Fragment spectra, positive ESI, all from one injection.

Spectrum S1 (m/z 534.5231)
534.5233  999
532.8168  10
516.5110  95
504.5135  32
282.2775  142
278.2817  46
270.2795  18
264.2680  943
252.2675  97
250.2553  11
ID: Composition C35H68NO2+; not identified further. Likely class: Sphingolipids. Retention time: 429 s.
Annotated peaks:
534.5233 = C35H68NO2+ (precursor)
264.2680 = C18H34N+
252.2675 = C17H34N+

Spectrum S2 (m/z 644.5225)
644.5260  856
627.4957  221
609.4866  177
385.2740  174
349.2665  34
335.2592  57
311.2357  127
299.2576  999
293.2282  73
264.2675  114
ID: Level 3: DG 15:0_22:6 | C40H66O5 | [M+NH4]+. Retention time: 429 s.
Annotated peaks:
644.5260 = C40H70NO5+ (precursor)
627.4957 = C40H67O5+ loss of NH3
609.4866 = C40H65O4+ loss of H2O + NH3
385.2740 = C25H37O3+
335.2592 = C21H35O3+
311.2357 = C22H31O+
299.2576 = C18H35O3+
293.2282 = C22H29+
264.2675 = C18H34N+

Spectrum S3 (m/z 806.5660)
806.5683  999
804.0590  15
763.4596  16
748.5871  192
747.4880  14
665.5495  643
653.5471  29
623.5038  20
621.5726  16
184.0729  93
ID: Precursor ion composition C46H81NO8P+; no structure assigned. Retention time: 430 s.
Annotated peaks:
806.5683 = C46H81NO8P+ (precursor)
184.0729 = C5H15NO4P+

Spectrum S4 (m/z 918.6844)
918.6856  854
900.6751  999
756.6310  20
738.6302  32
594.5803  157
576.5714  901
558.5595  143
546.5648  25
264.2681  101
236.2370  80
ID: C50H96NO13+; most likely C50H95NO13 as [M+H]+. No structure assigned. Likely class: Sphingolipids. Retention time: 430 s.
Annotated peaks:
918.6856 = C50H96NO13+ (precursor)
900.6751 = C50H94NO12+ loss of H2O
594.5803 = C38H76NO3+
576.5714 = C38H74NO2+
558.5595 = C38H72NO+
264.2681 = C18H34N+
236.2370 = C16H30N+

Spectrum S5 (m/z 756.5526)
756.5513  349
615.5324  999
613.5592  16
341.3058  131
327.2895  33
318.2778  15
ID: PE 37:3, C42H78NO8P, [M+H]+; phosphatidylethanolamine by its class-specific fragments. Sum composition; the individual chains are not resolved. Retention time: 433 s.
Annotated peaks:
756.5513 = C42H79NO8P+ (precursor)
615.5324 = C40H71O4+
341.3058 = C21H41O3+

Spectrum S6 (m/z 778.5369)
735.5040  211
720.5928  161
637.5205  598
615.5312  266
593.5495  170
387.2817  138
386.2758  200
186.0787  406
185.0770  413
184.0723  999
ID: Composition C44H77NO8P+; not identified further. Likely class: Glycerophospholipids. Retention time: 433 s.
Annotated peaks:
637.5205 = C42H69O4+
593.5495 = C38H73O4+
184.0723 = C9H12O4+•

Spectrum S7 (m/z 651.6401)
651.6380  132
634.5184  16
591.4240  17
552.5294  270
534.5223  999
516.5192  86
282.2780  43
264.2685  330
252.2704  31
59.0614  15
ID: [M+NH4]+ of Cer 41:2;O2, C41H79NO3. Retention time: 434 s.
Annotated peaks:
651.6380 = C41H83N2O3+ (precursor)
534.5223 = C35H68NO2+
282.2780 = C18H36NO+
264.2685 = C18H34N+

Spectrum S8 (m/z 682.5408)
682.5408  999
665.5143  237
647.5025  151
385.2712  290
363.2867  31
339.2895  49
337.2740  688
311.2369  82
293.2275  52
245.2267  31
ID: Tentative composition C43H72NO5+. Retention time: 435 s.
Annotated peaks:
682.5408 = C43H72NO5+ (precursor)
665.5143 = C43H69O5+ loss of NH3
647.5025 = C43H67O4+ loss of H2O + NH3
339.2895 = C21H39O3+
337.2740 = C21H37O3+
311.2369 = C22H31O+
293.2275 = C22H29+
245.2267 = C18H29+

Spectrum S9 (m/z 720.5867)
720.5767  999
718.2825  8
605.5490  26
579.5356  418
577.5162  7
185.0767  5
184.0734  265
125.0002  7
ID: Level 3: PC O-32:0 | C40H82NO7P | [M+H]+. Retention time: 435 s.
Annotated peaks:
605.5490 = C39H73O4+
579.5356 = C37H71O4+
184.0734 = C5H15NO4P+

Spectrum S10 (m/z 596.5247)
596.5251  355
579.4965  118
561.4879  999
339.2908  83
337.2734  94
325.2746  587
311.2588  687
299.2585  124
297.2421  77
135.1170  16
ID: Level 3: DG 16:1_17:1 | C36H66O5 | [M+NH4]+. Retention time: 436 s.
Annotated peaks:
596.5251 = C36H70NO5+ (precursor)
579.4965 = C36H67O5+ loss of NH3
561.4879 = C36H65O4+ loss of H2O + NH3
339.2908 = C21H39O3+
337.2734 = C21H37O3+
325.2746 = C20H37O3+
311.2588 = C19H35O3+
299.2585 = C18H35O3+
297.2421 = C18H33O3+

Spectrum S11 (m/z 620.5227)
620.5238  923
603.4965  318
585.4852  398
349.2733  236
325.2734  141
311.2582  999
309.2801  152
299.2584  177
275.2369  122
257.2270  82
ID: DG 16:1_19:3, C38H66O5, [M+NH4]+; diacylglycerol by its class-specific fragments. Double-bond positions are not determined. Retention time: 437 s.
Annotated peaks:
620.5238 = C38H70NO5+ (precursor)
603.4965 = C38H67O5+ loss of NH3
585.4852 = C38H65O4+ loss of H2O + NH3
349.2733 = C22H37O3+
325.2734 = C20H37O3+
311.2582 = C19H35O3+
309.2801 = C20H37O2+
299.2584 = C18H35O3+
275.2369 = C19H31O+
257.2270 = C19H29+

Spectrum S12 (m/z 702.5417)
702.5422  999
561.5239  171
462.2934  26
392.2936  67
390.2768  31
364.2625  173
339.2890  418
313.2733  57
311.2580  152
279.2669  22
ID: C39H77NO7P+; most likely C39H76NO7P as [M+H]+. No structure assigned. Likely class: Glycerophospholipids. Retention time: 437 s.
Annotated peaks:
702.5422 = C39H77NO7P+ (precursor)
561.5239 = C37H69O3+
392.2936 = C20H43NO4P+
390.2768 = C20H41NO4P+
339.2890 = C21H39O3+
313.2733 = C19H37O3+
311.2580 = C19H35O3+
279.2669 = C19H35O+

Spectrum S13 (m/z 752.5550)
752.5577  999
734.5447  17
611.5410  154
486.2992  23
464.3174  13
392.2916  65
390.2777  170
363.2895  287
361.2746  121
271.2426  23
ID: C43H79NO7P+; most likely C43H78NO7P as [M+H]+. No structure assigned. Likely class: Glycerophospholipids. Retention time: 437 s.
Annotated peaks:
752.5577 = C43H79NO7P+ (precursor)
734.5447 = C43H77NO6P+ loss of H2O
611.5410 = C41H71O3+
486.2992 = C25H45NO6P+
392.2916 = C20H43NO4P+
363.2895 = C23H39O3+
361.2746 = C23H37O3+
271.2426 = C20H31+

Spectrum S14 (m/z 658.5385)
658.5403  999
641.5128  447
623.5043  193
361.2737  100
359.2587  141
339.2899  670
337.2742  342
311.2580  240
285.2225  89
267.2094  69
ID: Level 3: DG 38:6 | C41H68O5 | [M+NH4]+. Retention time: 439 s.
Annotated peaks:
658.5403 = C41H72NO5+ (precursor)
641.5128 = C41H69O5+ loss of NH3
623.5043 = C41H67O4+ loss of H2O + NH3
361.2737 = C23H37O3+
359.2587 = C23H35O3+
339.2899 = C21H39O3+
337.2742 = C21H37O3+
311.2580 = C19H35O3+
285.2225 = C20H29O+
267.2094 = C20H27+

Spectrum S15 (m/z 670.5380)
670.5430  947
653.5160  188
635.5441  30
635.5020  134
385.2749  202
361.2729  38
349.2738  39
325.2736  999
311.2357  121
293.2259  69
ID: Fragments are those of a diacylglycerol. Mass fits DG 17:1_22:6, C42H68O5, as [M+NH4]+. Retention time: 439 s.
Annotated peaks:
670.5430 = C42H72NO5+ (precursor)
653.5160 = C42H69O5+ loss of NH3
635.5020 = C42H67O4+ loss of H2O + NH3
385.2749 = C25H37O3+
325.2736 = C20H37O3+
311.2357 = C22H31O+
293.2259 = C22H29+

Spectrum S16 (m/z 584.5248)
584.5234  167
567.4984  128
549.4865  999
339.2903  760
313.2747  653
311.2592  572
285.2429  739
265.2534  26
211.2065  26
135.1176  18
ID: Fragments are those of a diacylglycerol. Mass fits DG 32:1, C35H66O5, as [M+NH4]+. Sum composition; the individual chains are not resolved. Retention time: 446 s.
Annotated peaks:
584.5234 = C35H70NO5+ (precursor)
567.4984 = C35H67O5+ loss of NH3
549.4865 = C35H65O4+ loss of H2O + NH3
339.2903 = C21H39O3+
313.2747 = C19H37O3+
311.2592 = C19H35O3+
285.2429 = C17H33O3+

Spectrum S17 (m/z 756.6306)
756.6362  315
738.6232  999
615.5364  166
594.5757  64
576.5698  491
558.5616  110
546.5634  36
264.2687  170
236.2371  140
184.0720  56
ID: C44H86NO8+; most likely C44H85NO8 as [M+H]+. No structure assigned. Likely class: Sphingolipids. Retention time: 447 s.
Annotated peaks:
756.6362 = C44H86NO8+ (precursor)
738.6232 = C44H84NO7+ loss of H2O
576.5698 = C38H74NO2+
558.5616 = C38H72NO+
264.2687 = C18H34N+
236.2371 = C16H30N+

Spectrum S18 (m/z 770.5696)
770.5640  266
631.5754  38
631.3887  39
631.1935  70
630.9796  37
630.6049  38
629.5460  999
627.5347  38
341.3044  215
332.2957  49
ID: Lipid: PE 38:3 (C43H80NO8P, [M+H]+). Retention time: 447 s.
Annotated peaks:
770.5640 = C43H81NO8P+ (precursor)
341.3044 = C21H41O3+
332.2957 = C22H38NO+

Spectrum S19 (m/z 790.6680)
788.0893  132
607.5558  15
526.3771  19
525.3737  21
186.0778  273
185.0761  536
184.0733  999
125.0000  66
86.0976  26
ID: Lipid: PC O-37:0 (C45H92NO7P, [M+H]+). Retention time: 448 s.
Annotated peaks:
184.0733 = C5H15NO4P+
125.0000 = C2H6O4P+

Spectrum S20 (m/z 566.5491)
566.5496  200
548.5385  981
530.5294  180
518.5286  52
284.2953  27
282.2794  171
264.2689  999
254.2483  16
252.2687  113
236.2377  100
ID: [M+H]+ of Cer 18:1;O2/18:0, C36H71NO3 (rule-based lipid annotation). Double-bond positions are not determined. Retention time: 449 s.
Annotated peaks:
566.5496 = C36H72NO3+ (precursor)
548.5385 = C36H70NO2+ loss of H2O
530.5294 = C36H68NO+ loss of 2 H2O
518.5286 = C35H68NO+ loss of CH4O2
282.2794 = C18H36NO+
264.2689 = C18H34N+
252.2687 = C17H34N+
236.2377 = C16H30N+

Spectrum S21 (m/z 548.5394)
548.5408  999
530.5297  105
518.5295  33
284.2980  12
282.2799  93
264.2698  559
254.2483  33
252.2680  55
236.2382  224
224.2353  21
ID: Composition C36H70NO2+; not identified further. Likely class: Sphingolipids. Retention time: 452 s.
Annotated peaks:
548.5408 = C36H70NO2+ (precursor)
530.5297 = C36H68NO+ loss of H2O
518.5295 = C35H68NO+ loss of CH2O
282.2799 = C18H36NO+
264.2698 = C18H34N+
254.2483 = C16H32NO+
252.2680 = C17H34N+
236.2382 = C16H30N+

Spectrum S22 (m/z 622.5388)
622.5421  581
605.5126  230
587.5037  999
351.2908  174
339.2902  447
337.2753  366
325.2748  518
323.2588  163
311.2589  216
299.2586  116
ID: [M+NH4]+ of DG 35:3, C38H68O5 (rule-based lipid annotation). Retention time: 452 s.
Annotated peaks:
622.5421 = C38H72NO5+ (precursor)
605.5126 = C38H69O5+ loss of NH3
587.5037 = C38H67O4+ loss of H2O + NH3
351.2908 = C22H39O3+
339.2902 = C21H39O3+
337.2753 = C21H37O3+
325.2748 = C20H37O3+
323.2588 = C20H35O3+
311.2589 = C19H35O3+
299.2586 = C18H35O3+

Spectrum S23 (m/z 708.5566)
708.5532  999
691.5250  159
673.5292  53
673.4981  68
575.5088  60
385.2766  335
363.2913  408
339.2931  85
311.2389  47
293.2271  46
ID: Composition C45H74NO5+; not identified further. Likely class: Glycerolipids. Retention time: 453 s.
Annotated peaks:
708.5532 = C45H74NO5+ (precursor)
575.5088 = C40H65NO+•
363.2913 = C23H39O3+
339.2931 = C24H37N+•
311.2389 = C22H31O+
293.2271 = C22H29+

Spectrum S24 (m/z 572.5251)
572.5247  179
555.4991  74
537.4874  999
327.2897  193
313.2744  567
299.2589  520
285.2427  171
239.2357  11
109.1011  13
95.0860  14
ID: [M+NH4]+ of DG 31:0, C34H66O5 (rule-based lipid annotation). Retention time: 454 s.
Annotated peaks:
572.5247 = C34H70NO5+ (precursor)
555.4991 = C34H67O5+ loss of NH3
537.4874 = C34H65O4+ loss of H2O + NH3
327.2897 = C20H39O3+
313.2744 = C19H37O3+
299.2589 = C18H35O3+
285.2427 = C17H33O3+

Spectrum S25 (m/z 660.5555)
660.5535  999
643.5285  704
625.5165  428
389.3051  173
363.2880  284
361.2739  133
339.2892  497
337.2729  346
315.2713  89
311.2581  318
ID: [M+NH4]+ of DG 38:5, C41H70O5 (rule-based lipid annotation). Retention time: 455 s.
Annotated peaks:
660.5535 = C41H74NO5+ (precursor)
643.5285 = C41H71O5+ loss of NH3
625.5165 = C41H69O4+ loss of H2O + NH3
389.3051 = C25H41O3+
363.2880 = C23H39O3+
361.2739 = C23H37O3+
339.2892 = C21H39O3+
337.2729 = C21H37O3+
311.2581 = C19H35O3+

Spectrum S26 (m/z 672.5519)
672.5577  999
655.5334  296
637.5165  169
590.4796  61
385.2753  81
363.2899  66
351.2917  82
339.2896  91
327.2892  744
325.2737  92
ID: Lipid: DG 39:6 (C42H70O5, [M+NH4]+). Retention time: 455 s.
Annotated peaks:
672.5577 = C42H74NO5+ (precursor)
655.5334 = C42H71O5+ loss of NH3
637.5165 = C42H69O4+ loss of H2O + NH3
590.4796 = C36H64NO5+ loss of C6H10
385.2753 = C25H37O3+
363.2899 = C23H39O3+
339.2896 = C21H39O3+
327.2892 = C20H39O3+
325.2737 = C20H37O3+

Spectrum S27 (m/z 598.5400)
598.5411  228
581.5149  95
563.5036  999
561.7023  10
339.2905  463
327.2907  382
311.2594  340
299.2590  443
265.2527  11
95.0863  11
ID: Lipid: DG 33:1 (C36H68O5, [M+NH4]+). Retention time: 457 s.
Annotated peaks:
598.5411 = C36H72NO5+ (precursor)
581.5149 = C36H69O5+ loss of NH3
563.5036 = C36H67O4+ loss of H2O + NH3
339.2905 = C21H39O3+
327.2907 = C20H39O3+
311.2594 = C19H35O3+
299.2590 = C18H35O3+

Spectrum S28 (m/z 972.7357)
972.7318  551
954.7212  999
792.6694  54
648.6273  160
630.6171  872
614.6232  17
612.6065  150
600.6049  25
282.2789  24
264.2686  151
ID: Hex2Cer 18:1;O2/24:1, C54H101NO13, [M+H]+ (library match). (dihexosylceramide). Retention time: 461 s.
Annotated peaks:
972.7318 = C54H102NO13+ (precursor)
954.7212 = C54H100NO12+ loss of H2O
630.6171 = C42H80NO2+
612.6065 = C42H78NO+
600.6049 = C41H78NO+
282.2789 = C18H36NO+
264.2686 = C18H34N+

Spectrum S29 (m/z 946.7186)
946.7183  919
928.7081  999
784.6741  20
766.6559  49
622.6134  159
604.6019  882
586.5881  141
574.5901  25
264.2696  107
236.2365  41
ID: C52H100NO13+; most likely C52H99NO13 as [M+H]+. No structure assigned. Likely class: Sphingolipids. Retention time: 464 s.
Annotated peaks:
946.7183 = C52H100NO13+ (precursor)
928.7081 = C52H98NO12+ loss of H2O
766.6559 = C46H88NO7+
622.6134 = C40H80NO3+
604.6019 = C40H78NO2+
264.2696 = C18H34N+
236.2365 = C16H30N+

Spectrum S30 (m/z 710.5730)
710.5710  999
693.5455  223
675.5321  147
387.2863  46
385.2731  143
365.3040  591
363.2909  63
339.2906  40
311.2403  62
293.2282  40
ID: Level 3: DG 20:2_22:6 | C45H72O5 | [M+NH4]+. Retention time: 465 s.
Annotated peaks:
710.5710 = C45H76NO5+ (precursor)
693.5455 = C45H73O5+ loss of NH3
675.5321 = C45H71O4+ loss of H2O + NH3
385.2731 = C25H37O3+
365.3040 = C23H41O3+
363.2909 = C23H39O3+
339.2906 = C21H39O3+
293.2282 = C22H29+

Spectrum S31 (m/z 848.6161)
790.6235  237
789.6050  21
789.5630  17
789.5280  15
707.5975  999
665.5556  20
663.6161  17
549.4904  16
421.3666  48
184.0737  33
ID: PE 44:6, C49H86NO8P, [M+H]+; phosphatidylethanolamine by its class-specific fragments. Retention time: 466 s.
Annotated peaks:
707.5975 = C47H79O4+
421.3666 = C27H49O3+

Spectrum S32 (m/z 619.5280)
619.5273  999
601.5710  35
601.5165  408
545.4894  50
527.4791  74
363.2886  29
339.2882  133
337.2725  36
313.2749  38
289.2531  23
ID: C39H71O5+; most likely C39H70O5 as [M+H]+. No structure assigned. Likely class: Glycerolipids. Retention time: 467 s.
Annotated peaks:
619.5273 = C39H71O5+ (precursor)
601.5165 = C39H69O4+ loss of H2O
363.2886 = C23H39O3+
339.2882 = C21H39O3+
337.2725 = C21H37O3+
313.2749 = C19H37O3+
289.2531 = C20H33O+

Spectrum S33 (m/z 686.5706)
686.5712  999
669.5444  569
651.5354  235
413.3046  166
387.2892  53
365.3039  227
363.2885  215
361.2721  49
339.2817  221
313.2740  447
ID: diacylglycerol; DG 40:6; C43H72O5; [M+NH4]+. Retention time: 468 s.
Annotated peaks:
686.5712 = C43H76NO5+ (precursor)
669.5444 = C43H73O5+ loss of NH3
651.5354 = C43H71O4+ loss of H2O + NH3
413.3046 = C27H41O3+
387.2892 = C25H39O3+
365.3039 = C23H41O3+
363.2885 = C23H39O3+
361.2721 = C23H37O3+
313.2740 = C19H37O3+

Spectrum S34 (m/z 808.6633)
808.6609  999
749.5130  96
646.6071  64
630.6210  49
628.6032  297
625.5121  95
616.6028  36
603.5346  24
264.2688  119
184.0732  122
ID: HexCer 18:1;O2/24:2, C48H89NO8, [M+H]+; hexosylceramide by its class-specific fragments. Retention time: 468 s.
Annotated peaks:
808.6609 = C48H90NO8+ (precursor)
646.6071 = C46H78O+•
630.6210 = C42H80NO2+
628.6032 = C42H78NO2+
616.6028 = C41H78NO2+
603.5346 = C39H71O4+
264.2688 = C18H34N+

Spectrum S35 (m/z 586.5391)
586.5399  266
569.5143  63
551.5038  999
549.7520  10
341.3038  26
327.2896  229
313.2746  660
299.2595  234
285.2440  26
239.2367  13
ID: DG 32:0, C35H68O5, [M+NH4]+; diacylglycerol by its class-specific fragments. Retention time: 469 s.
Annotated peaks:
586.5399 = C35H72NO5+ (precursor)
569.5143 = C35H69O5+ loss of NH3
551.5038 = C35H67O4+ loss of H2O + NH3
327.2896 = C20H39O3+
313.2746 = C19H37O3+
299.2595 = C18H35O3+

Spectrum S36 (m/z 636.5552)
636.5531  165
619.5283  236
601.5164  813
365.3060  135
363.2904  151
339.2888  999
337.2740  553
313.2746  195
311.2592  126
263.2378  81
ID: diacylglycerol; DG 18:1_18:2; C39H70O5; [M+NH4]+. Retention time: 470 s.
Annotated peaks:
636.5531 = C39H74NO5+ (precursor)
619.5283 = C39H71O5+ loss of NH3
601.5164 = C39H69O4+ loss of H2O + NH3
365.3060 = C23H41O3+
363.2904 = C23H39O3+
339.2888 = C21H39O3+
337.2740 = C21H37O3+
313.2746 = C19H37O3+
311.2592 = C19H35O3+
263.2378 = C18H31O+

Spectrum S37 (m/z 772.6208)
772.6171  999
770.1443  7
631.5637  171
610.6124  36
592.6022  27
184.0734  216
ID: Lipid: PC O-36:2 (C44H86NO7P, [M+H]+). Retention time: 473 s.
Annotated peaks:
772.6171 = C44H87NO7P+ (precursor)
631.5637 = C41H75O4+
610.6124 = C39H80NO3+
592.6022 = C39H78NO2+
184.0734 = C5H15NO4P+

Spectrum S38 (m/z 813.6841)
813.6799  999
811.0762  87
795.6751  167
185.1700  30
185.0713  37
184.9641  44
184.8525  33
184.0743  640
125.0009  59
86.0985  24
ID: Level 3: SM 42:2;O2 | C47H93N2O6P | [M+H]+. Retention time: 473 s.
Annotated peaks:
813.6799 = C47H94N2O6P+ (precursor)
795.6751 = C47H92N2O5P+ loss of H2O
185.0713 = C11H9N2O+
184.0743 = C5H15NO4P+
125.0009 = C2H6O4P+

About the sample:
Organism: Homo sapiens
Run details: material: cultured liver cells; method: positive mode QTOF; strain: HepG2
Study: Metabolomics Workbench ST000665 - GNPS - Nonalcoholic fatty liver disease (NAFLD) Studies
Repository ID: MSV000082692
